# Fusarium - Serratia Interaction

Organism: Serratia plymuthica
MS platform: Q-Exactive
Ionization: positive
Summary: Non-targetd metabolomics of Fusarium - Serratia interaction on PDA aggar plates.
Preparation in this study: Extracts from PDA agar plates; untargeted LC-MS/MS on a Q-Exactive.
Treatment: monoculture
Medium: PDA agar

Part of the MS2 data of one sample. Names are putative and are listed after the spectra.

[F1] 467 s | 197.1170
- Big peaks, over 20%: 79.0544 [C6H7+]; 85.0650 [C5H9O+]; 91.0542 [C7H7+]; 93.0699 [C7H9+]; 95.0492 [C6H7O+]; 95.0855 [C7H11+]; 107.0857 [C8H11+]; 109.0285 [C6H5O2+]; 109.1009 [C8H13+]; 111.0439 [C6H7O2+]; 119.0493 [C8H7O+]; 121.1010 [C9H13+]; 123.1168 [C9H15+]; 127.0389 [C6H7O3+]; 133.1012 [C10H13+]; 137.0599 [C8H9O2+]; 137.0963 [C9H13O+]; 151.1120 [C10H15O+]; 161.0964 [C11H13O+]; 167.1067 [C10H15O2+]; 179.1069 [C11H15O2+]; 197.1176 [precursor]
[F2] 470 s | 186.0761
- Big peaks, over 20%: 98.0601 [C5H8NO+]; 126.0550 [C6H8NO2+]; 186.0762 [precursor]
- Mid-size peaks, 5 to 20%: 84.9598
- Small peaks, up to 5%: 85.9632; 102.9700; 158.0813
[F3] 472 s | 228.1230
- Big peaks, over 20%: 86.0965 [C5H12N+]; 114.0550 [C5H8NO2+]; 128.1070 [C7H14NO+]; 140.1069 [C8H14NO+]; 156.1021 [C8H14NO2+]; 168.1019 [C9H14NO2+]; 182.1176 [C10H16NO2+]
- Mid-size peaks, 5 to 20%: 98.0965 [C6H12N+]; 100.0391 [C4H6NO2+]; 101.0597 [C5H9O2+]; 102.0550 [C4H8NO2+]; 105.0699 [C8H9+]; 132.1018 [C6H14NO2+]; 228.1227 [precursor]
- Small peaks, up to 5%: 84.0444; 96.0803; 126.0550; 158.1176; 163.9408; 163.9654; 174.1127 [C8H16NO3+]; 196.0970 [C10H14NO3+]
[F4] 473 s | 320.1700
- Big peaks, over 20%: 111.0439 [C6H7O2+]; 129.0547 [C6H9O3+]; 257.1018 [C12H17O6+]; 279.0837
- Mid-size peaks, 5 to 20%: 83.0492 [C5H7O+]; 87.0711; 103.0390 [C4H7O3+]; 113.0592 [C6H9O2+]; 115.0755 [C6H11O2+]; 121.0564; 125.0592 [C7H9O2+]; 143.0705 [C7H11O3+]; 157.0861 [C8H13O3+]; 185.9688; 211.0553; 213.0752; 239.0920 [C12H15O5+]; 285.1346 [C14H21O6+]
[F5] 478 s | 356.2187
- Big peaks, over 20%: 86.0965 [C5H12N+]; 132.1019 [C6H14NO2+]; 197.1284 [C10H17N2O2+]
- Mid-size peaks, 5 to 20%: 84.0447 [C4H6NO+]; 129.0657 [C5H9N2O2+]
- Small peaks, up to 5%: 89.0599; 127.0734; 158.0368; 178.0548; 215.1393; 221.1503; 225.1231; 231.7458; 266.0682; 308.3093; 343.2149
[F6] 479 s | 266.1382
- Big peaks, over 20%: 136.0757 [C8H10NO+]; 179.0704 [C10H11O3+]; 196.0968 [C10H14NO3+]
- Mid-size peaks, 5 to 20%: 119.0493 [C8H7O+]; 137.0599 [C8H9O2+]; 145.0862; 206.1177 [C12H16NO2+]; 248.0903; 266.1383 [precursor]
- Small peaks, up to 5%: 91.0543 [C7H7+]; 105.0701; 120.0809 [C8H10N+]; 134.9148; 144.0802; 147.0440 [C9H7O2+]; 217.1442; 234.1111
[F7] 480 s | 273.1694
- Big peaks, over 20%: 101.0597 [C5H9O2+]; 111.0441 [C6H7O2+]; 127.0754 [C7H11O2+]; 129.0546 [C6H9O3+]; 141.0910 [C8H13O2+]; 183.1017 [C10H15O3+]; 201.1121 [C10H17O4+]
- Mid-size peaks, 5 to 20%: 83.0493 [C5H7O+]; 86.0966; 132.1018; 273.1698 [precursor]
- Small peaks, up to 5%: 81.0700; 85.0285 [C4H5O2+]; 87.0442; 95.0856; 113.0598; 114.0914; 123.0804; 147.0652; 157.0857; 229.1431; 255.1589
[F8] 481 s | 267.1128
- Big peaks, over 20%: 223.0868 [C14H11N2O+]; 267.1127 [precursor]
- Mid-size peaks, 5 to 20%: 137.0789; 185.0716 [C11H9N2O+]; 211.0862 [C13H11N2O+]; 249.1021 [C16H13N2O+]
- Small peaks, up to 5%: 136.0757 [C8H10NO+]; 147.9669; 167.0613; 169.0760 [C11H9N2+]; 176.0453; 180.0736; 196.0971; 197.1004; 206.0846; 207.0920; 213.0654 [C12H9N2O2+]; 221.1083; 256.7350

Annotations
F1 (197.1170): The ion is C11H17O3+.
Chance of each structure for C11H16O3 [M+H]+: Loliolide, CC1(C)CC(O)CC2(C)OC(=O)C=C12, p=16% | 4-hydroxymethyl-2-(1-hexenyl)-2-butenolide, CCCCC=CC1=CC(CO)OC1=O, p=7% | 6-butyl-3-methyl-6,6a-dihydro-4H-furo[3,4-b]furan-2-one, CCCCC1OCC2=C(C)C(=O)OC21, p=6% | something else, p=71%
F2 (186.0761): The ion is C8H12NO4+.
Chance of each structure for C8H13NO5 [M+H-H2O]+: 2-(2-oxopropylamino)pentanedioic acid, CC(=O)CNC(CCC(=O)O)C(=O)O, p=25% | something else, p=75%
F3 (228.1230): Likely formula C11H17NO4 ([M+H]+, ion C11H18NO4+). Likely class: Carboxylic acids and derivatives. Estimated probability 0.84.
F4 (320.1700): Likely formula C14H22O7 ([M+NH4]+, ion C14H26NO7+).
F5 (356.2187): The ion is C17H30N3O5+.
F6 (266.1382): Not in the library, but it fragments like 3-hydroxypentanoyl tyrosine (CCC(O)CC(=O)NC(Cc1ccc(O)cc1)C(=O)O) offset by -15.9949 = -O. (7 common, 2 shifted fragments) Ion C14H20NO4+, neutral C14H19NO4. Most simply one oxygen fewer (a deoxy form), position undetermined. The formula is firmer than the structure.
F7 (273.1694): The ion is C14H25O5+. This ion alone may not settle the call. Estimated probability 0.98.
F8 (267.1128): Likely formula C16H14N2O2 ([M+H]+, ion C16H15N2O2+). Estimated probability 0.94.
Chance of each structure for C16H14N2O2 [M+H]+: O=CCCCC(=O)c1nccc2c1[nH]c1ccccc12 (in silico), p=11% | CC(=O)CCC(=O)c1nccc2c1[nH]c1ccccc12 (in silico), p=5% | something else, p=84%
